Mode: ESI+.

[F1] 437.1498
strong (>30%): 235.0983 [C14H11N4+ from *Cc1ccc(-c2ccccc2-c2nn[nH]n2)cc1] 207.0919 [C14H11N2+]
medium (5-30%): 437.1492 [C22H22ClN6O2+ (precursor)] 236.1017 208.0950 206.0846 [C14H10N2+•] 205.0761 [C14H9N2+] 203.0582 [C8H12ClN2O2+ from *n1c(CCCC)nc(Cl)c1C(=O)O] 192.0700 191.0712 190.0665 [C14H8N+] 180.0812 [C13H10N+] 178.0780 153.0709 [C12H9+]
Result: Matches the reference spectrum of Losartan carboxylic acid. Formula C22H21ClN6O2, ion [M+H]+, structure c1(-c2nn[nH]n2)ccccc1-c1ccc(Cn2c(CCCC)nc(Cl)c2C(=O)O)cc1. RT 4.6 min.

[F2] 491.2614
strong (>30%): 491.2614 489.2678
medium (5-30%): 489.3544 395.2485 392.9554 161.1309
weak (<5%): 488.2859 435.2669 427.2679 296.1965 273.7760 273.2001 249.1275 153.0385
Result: Unknown. RT 4.9 min.

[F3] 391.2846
strong (>30%): 373.2741 [C24H37O3+] 355.2630 [C24H35O2+] 309.2578 [C23H33+]
medium (5-30%): 391.2852 [C24H39O4+ (precursor)] 374.2791 356.2661 337.2524 [C24H33O+] 310.2616 215.1801 [C16H23+] 213.1638 [C16H21+] 201.1646 [C15H21+] 199.1480 [C15H19+] 149.1333 [C11H17+] 145.1013 [C11H13+]
Result: Formula C24H38O4, ion [M+H]+. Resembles 12-Ketolithocholic acid (CC(CCC(=O)O)C1CCC2C3CCC4CC(O)CCC4(C)C3CC(=O)C12C) but not peak for peak; possibly an isomer. RT 5.0 min.

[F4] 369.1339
strong (>30%): 369.1331 [C21H21O6+ (precursor)] 285.1122 [C17H17O4+] 177.0546 [C10H9O3+] 145.0278 [C9H5O2+]
medium (5-30%): 253.0857 [C16H13O3+] 245.0812 [C14H13O4+] 219.0649 [C12H11O4+] 178.0581 175.0759 [C11H11O2+] 161.0603 [C10H9O2+] 151.0748 [C9H11O2+] 151.0380 137.0589 117.0338 [C8H5O+]
Result: [M+H]+ of curcumin (C21H20O6); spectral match. COc1cc(C=CC(=O)CC(=O)C=Cc2ccc(O)c(OC)c2)ccc1O Alternative with the same formula: COc1cc(C=CC(=O)C=C(O)C=Cc2ccc(O)c(OC)c2)ccc1O. RT 5.0 min.

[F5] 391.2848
strong (>30%): 373.2749 [C24H37O3+] 355.2641 [C24H35O2+] 309.2587 [C23H33+]
medium (5-30%): 391.2856 [C24H39O4+ (precursor)] 374.2766 356.2673 337.2534 [C24H33O+] 310.2613 215.1800 [C16H23+] 213.1636 [C16H21+] 201.1638 [C15H21+] 199.1489 [C15H19+] 149.1335 [C11H17+] 145.1017 [C11H13+]
Result: Level 2: 12-Ketolithocholic acid | C24H38O4 | [M+H]+ | CC(CCC(=O)O)C1CCC2C3CCC4CC(O)CCC4(C)C3CC(=O)C12C Regioisomers cannot be ruled out by MS2. RT 5.0 min.

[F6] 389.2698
strong (>30%): 371.2587 [C24H35O3+] 325.2518 [C23H33O+]
medium (5-30%): 373.2722 372.2643 355.2618 353.2466 [C24H33O2+] 326.2533 309.2556 213.1655 [C16H21+] 199.1489 [C15H19+] 161.1319 [C12H17+] 149.1336 [C11H17+] 147.1163 [C11H15+] 145.1010 [C11H13+]
Result: Composition C24H37O4+; not identified further. RT 5.0 min.

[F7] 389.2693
strong (>30%): 371.2591 [C24H35O3+] 325.2530 [C23H33O+]
medium (5-30%): 389.2686 [C24H37O4+ (precursor)] 372.2619 353.2487 [C24H33O2+] 335.2369 [C24H31O+] 326.2554 307.2410 [C23H31+] 213.1647 [C16H21+] 199.1494 [C15H19+] 147.1178 [C11H15+] 145.1019 [C11H13+]
weak (<5%): 354.2511 197.1330 [C15H17+]
Result: Composition C24H37O4+; not identified further. RT 5.1 min.

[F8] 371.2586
strong (>30%): 371.2575 [C24H35O3+ (precursor)] 369.1359 325.2533 [C23H33O+] 285.1129 177.0545 [C10H9O3+] 147.1179 [C11H15+]
medium (5-30%): 353.2475 [C24H33O2+] 335.2394 [C24H31O+] 326.2558 307.2430 [C23H31+] 253.0880 199.1516 197.1314 145.0293 [C9H5O2+]
Result: Composition C24H35O3+; not identified further. RT 5.1 min.

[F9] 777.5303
strong (>30%): 389.2690 [C24H37O4+] 371.2585 [C24H35O3+] 325.2541 [C23H33O+]
medium (5-30%): 390.2729 372.2625 354.2537 353.2487 [C24H33O2+] 326.2554 147.1182 145.1025
weak (<5%): 335.2390 [C24H31O+] 307.2433 213.1645 [C16H21+] 199.1503
Result: Composition C48H73O8+; not identified further. RT 5.1 min.

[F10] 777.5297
strong (>30%): 389.2683 [C24H37O4+] 371.2583 [C24H35O3+] 325.2525 [C23H33O+]
medium (5-30%): 390.2730 373.2648 372.2614 353.2471 [C24H33O2+] 335.2368 [C24H31O+] 326.2592 [C23H34O+•] 307.2394
weak (<5%): 445.2259 391.2735 213.1665 147.1158
Result: Composition C48H73O8+; not identified further. RT 5.1 min.

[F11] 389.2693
strong (>30%): 371.2584 [C24H35O3+] 325.2527 [C23H33O+]
medium (5-30%): 389.2696 [C24H37O4+ (precursor)] 372.2620 353.2481 [C24H33O2+] 335.2373 [C24H31O+] 326.2555 307.2430 [C23H31+] 199.1485 [C15H19+] 147.1172 [C11H15+] 145.1012 [C11H13+]
weak (<5%): 354.2516 213.1634 [C16H21+] 197.1330 [C15H17+]
Result: Composition C24H37O4+; not identified further. RT 5.1 min.

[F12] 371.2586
strong (>30%): 371.2589 [C24H35O3+ (precursor)] 325.2532 [C23H33O+] 177.0539 [C10H9O3+] 147.1182
medium (5-30%): 369.1334 353.2450 326.2593 307.2392 285.1126 245.0827 197.1338 [C15H17+] 178.0573 159.1174 [C12H15+] 145.0286 [C9H5O2+]
Result: Composition C24H35O3+; not identified further. RT 5.1 min.

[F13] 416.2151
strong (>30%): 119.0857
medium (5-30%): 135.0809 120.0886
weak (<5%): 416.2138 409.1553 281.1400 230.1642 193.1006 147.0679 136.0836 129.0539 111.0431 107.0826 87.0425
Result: No annotation. RT 5.1 min.

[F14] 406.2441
strong (>30%): 329.1984 [C17H29O6+] 149.1338 [C11H17+]
medium (5-30%): 349.1963 330.2031 327.2227 269.1747 [C15H25O4+] 189.1611 167.1469 150.1357 121.1002 107.0852 [C8H11+] 93.0695 [C7H9+] 83.0862 [C6H11+] 81.0698 [C6H9+]
Result: C19H36NO8+; most likely C19H32O8 as [M+NH4]+. No structure assigned. RT 5.1 min.

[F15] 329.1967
strong (>30%): 149.1330 [C11H17+]
medium (5-30%): 150.1363 121.1021 [C9H13+] 107.0860 [C8H11+] 93.0703 [C7H9+] 79.0549 [C6H7+]
weak (<5%): 329.2000 [C17H29O6+ (precursor)] 227.1658 209.1438 189.1673 167.1434 108.0900 94.0734 83.0853
Result: C17H29O6+; most likely C17H28O6 as [M+H]+. No structure assigned. RT 5.2 min.

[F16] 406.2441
strong (>30%): 329.1960 [C17H29O6+] 149.1324 [C11H17+]
medium (5-30%): 269.1762 [C15H25O4+] 150.1337 121.1013 [C9H13+] 107.0859 [C8H11+]
weak (<5%): 406.2412 [C19H36NO8+ (precursor)] 330.1993 209.1566 209.1114 189.1680 93.0699 83.0847 81.0683
Result: C19H36NO8+; most likely C19H32O8 as [M+NH4]+. No structure assigned. RT 5.2 min.

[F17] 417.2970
strong (>30%): 399.2856 [C21H39N2O5+] 312.2541 [C18H34NO3+] 145.0606 [C5H9N2O3+] 106.0498 [C3H8NO3+]
medium (5-30%): 417.2938 [C21H41N2O6+ (precursor)] 415.2644 400.2895 313.2558 284.2577 [C17H34NO2+] 266.2490 [C17H32NO+] 238.2269 237.2232 [C16H29O+] 199.1702 [C12H23O2+] 163.0710 [C5H11N2O4+]
Result: C21H41N2O6+; most likely C21H40N2O6 as [M+H]+. No structure assigned. RT 5.6 min.
Structure candidates for C21H40N2O6 [M+H]+, most likely first: CCCCCCCCCCCCCC(O)CC(=O)NCC(=O)NC(CO)C(=O)O (in silico), p=20% | CC(C)CCCCCCCCCCC(O)CC(=O)NCC(=O)NC(CO)C(=O)O (in silico), p=4% | other, p=76%

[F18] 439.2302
strong (>30%): 439.2296 [C21H36NaO8+ (precursor)]
medium (5-30%): 437.2502 380.2136 379.2098 [C19H32NaO6+] 319.1903
weak (<5%): 377.2319 [C20H34NaO5+] 320.1912 237.1879 199.1697 [C12H23O2+] 177.1634 [C13H21+] 135.1180 [C10H15+] 119.0871 109.1017 [C8H13+] 95.0857 [C7H11+]
Result: C21H36NaO8+; most likely C21H36O8 as [M+Na]+. No structure assigned. RT 5.6 min.

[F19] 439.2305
strong (>30%): 439.2310 [C21H36NaO8+ (precursor)]
medium (5-30%): 379.2101 [C19H32NaO6+] 319.1866 [C17H28NaO4+] 177.1630 [C13H21+]
weak (<5%): 437.2490 380.2142 377.2282 [C20H34NaO5+] 320.1905 260.1710 259.1693 178.1642 133.0993 121.1017 [C9H13+] 95.0853 [C7H11+]
Result: C21H36NaO8+; most likely C21H36O8 as [M+Na]+. No structure assigned. RT 5.7 min.

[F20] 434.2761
strong (>30%): 357.2281 [C19H33O6+] 297.2052 [C17H29O4+] 237.1860 [C15H25O2+] 177.1647 [C13H21+]
medium (5-30%): 377.2452 358.2377 355.2484 [C20H35O5+] 295.2282 [C18H31O3+] 195.1730 178.1710 121.1004 [C9H13+] 107.0899 95.0869 93.0705 [C7H9+]
Result: C21H40NO8+; most likely C21H36O8 as [M+NH4]+. No structure assigned. Class: Carboxylic acids and derivatives. RT 5.7 min.
Structure candidates for C21H36O8 [M+NH4]+, most likely first: [7-acetyloxy-4,4-bis(3-acetyloxypropyl)heptyl] acetate, CC(=O)OCCCC(CCCOC(C)=O)(CCCOC(C)=O)CCCOC(C)=O, p=7% | [(2S,3S,4R)-2,3,4-triacetyloxytridecyl] acetate, CCCCCCCCCC(OC(C)=O)C(OC(C)=O)C(COC(C)=O)OC(C)=O, p=5% | other, p=88%

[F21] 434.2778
strong (>30%): 357.2283 [C19H33O6+] 297.2061 [C17H29O4+] 177.1630 [C13H21+] 121.1016 [C9H13+]
medium (5-30%): 355.2534 295.2224 237.1833 195.1726 178.1657 149.1333 [C11H17+] 135.1160 109.1014 [C8H13+] 95.0868 79.0540 [C6H7+]
Result: C21H40NO8+; most likely C21H36O8 as [M+NH4]+. No structure assigned. RT 5.7 min.
Structure candidates for C21H36O8 [M+NH4]+, most likely first: [7-acetyloxy-4,4-bis(3-acetyloxypropyl)heptyl] acetate, CC(=O)OCCCC(CCCOC(C)=O)(CCCOC(C)=O)CCCOC(C)=O, p=7% | [(2S,3S,4R)-2,3,4-triacetyloxytridecyl] acetate, CCCCCCCCCC(OC(C)=O)C(OC(C)=O)C(COC(C)=O)OC(C)=O, p=5% | other, p=88%

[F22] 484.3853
strong (>30%): 484.3832 [C24H54NO8+ (precursor)] 467.3567 [C24H51O8+] 327.2025 [C14H31O8+] 133.0862 89.0600 [C4H9O2+]
medium (5-30%): 468.3616 328.2017 221.1390 [C10H21O5+] 177.1142 [C11H15NO+•] 141.1663 85.1017 [C6H13+]
weak (<5%): 469.3710 283.1740 [C12H27O7+] 87.0439 [C4H7O2+]
Result: Composition C24H54NO8+; not identified further. RT 5.8 min.

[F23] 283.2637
strong (>30%): 265.2533 [C18H33O+] 247.2422 [C18H31+] 163.1484 153.1277 [C10H17O+] 149.1317 [C11H17+] 139.1116 [C9H15O+] 135.1182 97.1023 [C7H13+] 85.1009 [C6H13+] 83.0847 [C6H11+] 81.0709 [C6H9+]
medium (5-30%): 177.1646 107.0858 [C8H11+] 95.0850 [C7H11+]
Result: Composition C18H35O2+; not identified further. RT 6.4 min.

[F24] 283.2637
strong (>30%): 265.2519 [C18H33O+] 247.2428 [C18H31+] 139.1116 [C9H15O+] 135.1176 [C10H15+] 85.1010 [C6H13+] 83.0857 [C6H11+]
medium (5-30%): 167.1433 [C11H19O+] 163.1483 153.1273 [C10H17O+] 149.1322 [C11H17+] 121.1018 [C9H13+] 111.1167 [C8H15+] 97.1014 [C7H13+] 95.0856 [C7H11+]
Result: Composition C18H35O2+; not identified further. RT 6.4 min.

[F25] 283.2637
strong (>30%): 265.2526 [C18H33O+] 247.2423 [C18H31+] 195.1743 [C13H23O+] 153.1277 [C10H17O+] 139.1117 [C9H15O+] 135.1174 [C10H15+] 125.0966 [C8H13O+] 83.0860 [C6H11+]
medium (5-30%): 283.2628 [C18H35O2+ (precursor)] 163.1492 149.1327 [C11H17+] 121.1012 [C9H13+] 97.1009 [C7H13+] 85.1010 [C6H13+]
Result: Composition C18H35O2+; not identified further. RT 6.4 min.

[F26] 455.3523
strong (>30%): 455.3518 [C30H47O3+ (precursor)] 438.3469 437.3416 [C30H45O2+] 425.3426 [C29H45O2+] 313.2544 [C22H33O+] 201.1642 [C15H21+] 189.1630 [C14H21+] 159.1168 [C12H15+] 111.0812 [C7H11O+]
medium (5-30%): 233.1560 215.1797 [C16H23+] 187.1506 147.1156 133.0999
Result: Composition C30H47O3+; not identified further. RT 6.5 min.

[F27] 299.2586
strong (>30%): 299.2590 [C18H35O3+ (precursor)] 141.1270 [C9H17O+]
medium (5-30%): 281.2453 263.2372 [C18H31O+] 253.2518 [C17H33O+] 245.2279 [C18H29+] 193.1590 163.1451 123.1167 [C9H15+] 107.0854 [C8H11+] 97.1001 95.0855 [C7H11+] 83.0846 81.0710 [C6H9+]
Result: Composition C18H35O3+; not identified further. RT 6.6 min.

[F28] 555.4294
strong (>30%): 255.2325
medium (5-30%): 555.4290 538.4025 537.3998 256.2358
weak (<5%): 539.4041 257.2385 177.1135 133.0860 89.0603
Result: Unknown. RT 6.9 min.

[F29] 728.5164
strong (>30%): 728.5184 [C36H74NO13+ (precursor)] 171.1385 [C10H19O2+]
medium (5-30%): 725.4016 172.1413
weak (<5%): 726.4116 725.4749 589.5215 371.2961 255.2358 215.1663 199.1450 144.0811 133.0857 87.0450
Result: C36H74NO13+; most likely C36H70O13 as [M+NH4]+. No structure assigned. RT 7.0 min.
Structure candidates for C36H70O13 [M+NH4]+, most likely first: CCCCCCCC(=O)OCCOCCOCCOCCOCCOCCOCCOCCOCCOCCOC(=O)CCCCCCC, p=45% | CCCCCCCC(=O)OCCOCCOCCOCCOCCOCCOCCOCCOCCOCCOC(=O)C(CC)CCCC, p=15% | CCCCC(CC)C(=O)OCCOCCOCCOCCOCCOCCOCCOCCOCCOCCOC(=O)C(CC)CCCC, p=4% | other, p=36%

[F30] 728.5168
strong (>30%): 728.5173 [C36H74NO13+ (precursor)] 171.1389 [C10H19O2+]
medium (5-30%): 172.1418 143.1087
weak (<5%): 726.4091 725.4066 665.3821 589.3552 551.3570 303.2227 215.1602 199.1701 177.1120 89.0594
Result: C36H74NO13+; most likely C36H70O13 as [M+NH4]+. No structure assigned. RT 7.0 min.
Structure candidates for C36H70O13 [M+NH4]+, most likely first: CCCCCCCC(=O)OCCOCCOCCOCCOCCOCCOCCOCCOCCOCCOC(=O)CCCCCCC, p=45% | CCCCCCCC(=O)OCCOCCOCCOCCOCCOCCOCCOCCOCCOCCOC(=O)C(CC)CCCC, p=15% | CCCCC(CC)C(=O)OCCOCCOCCOCCOCCOCCOCCOCCOCCOCCOC(=O)C(CC)CCCC, p=4% | other, p=36%

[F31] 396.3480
strong (>30%): 132.1022 [C6H14NO2+] 86.0959 [C5H12N+]
medium (5-30%): 396.3495 [C24H46NO3+ (precursor)] 378.3365 350.3423 [C23H44NO+] 135.1163 [C10H15+] 133.1062 121.1039
weak (<5%): 379.3394 299.2733 233.2178 149.1350 87.0980 81.0702 [C6H9+]
Result: Level 3: C24H45NO3 | [M+H]+ | FA 18:1 amide of leucine or isomer. Double-bond position and branching are not determined. RT 7.6 min.

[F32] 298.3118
strong (>30%): 298.3115 [C19H40NO+ (precursor)] 256.2649 [C16H34NO+]
medium (5-30%): 281.1553 258.2753 197.1100 102.0849 86.1064
weak (<5%): 296.2959 255.8919 135.1616
Result: C19H40NO+; most likely C19H39NO as [M+H]+. No structure assigned. RT 7.9 min.
Structure candidates for C19H39NO [M+H]+, most likely first: Palmitoylisopropylamide, CCCCCCCCCCCCCCCC(=O)NC(C)C, p=30% | Hexadecanoic acid propylamide, CCCCCCCCCCCCCCCC(=O)NCCC, p=3% | other, p=67%

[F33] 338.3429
strong (>30%): 338.3422 [C22H44NO+ (precursor)]
medium (5-30%): 321.3160 [C22H41O+] 303.3071 [C22H39+] 83.0860 [C6H11+]
weak (<5%): 322.3186 163.1502 156.1364 135.1145 125.1315 114.0925 [C6H12NO+] 111.1175 [C8H15+] 97.1015 [C7H13+] 95.0854 [C7H11+] 81.0691 [C6H9+]
Result: C22H44NO+; most likely C22H43NO as [M+H]+. No structure assigned. RT 8.3 min.

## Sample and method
Organism or sample type: Homo sapiens
Mass spectrometer: maXis
Study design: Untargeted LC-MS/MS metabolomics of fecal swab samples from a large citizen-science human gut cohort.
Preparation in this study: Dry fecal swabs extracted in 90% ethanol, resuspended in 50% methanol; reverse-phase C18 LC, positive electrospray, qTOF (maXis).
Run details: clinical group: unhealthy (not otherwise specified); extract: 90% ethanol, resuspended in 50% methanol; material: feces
Study: AmericanGut3K dataset
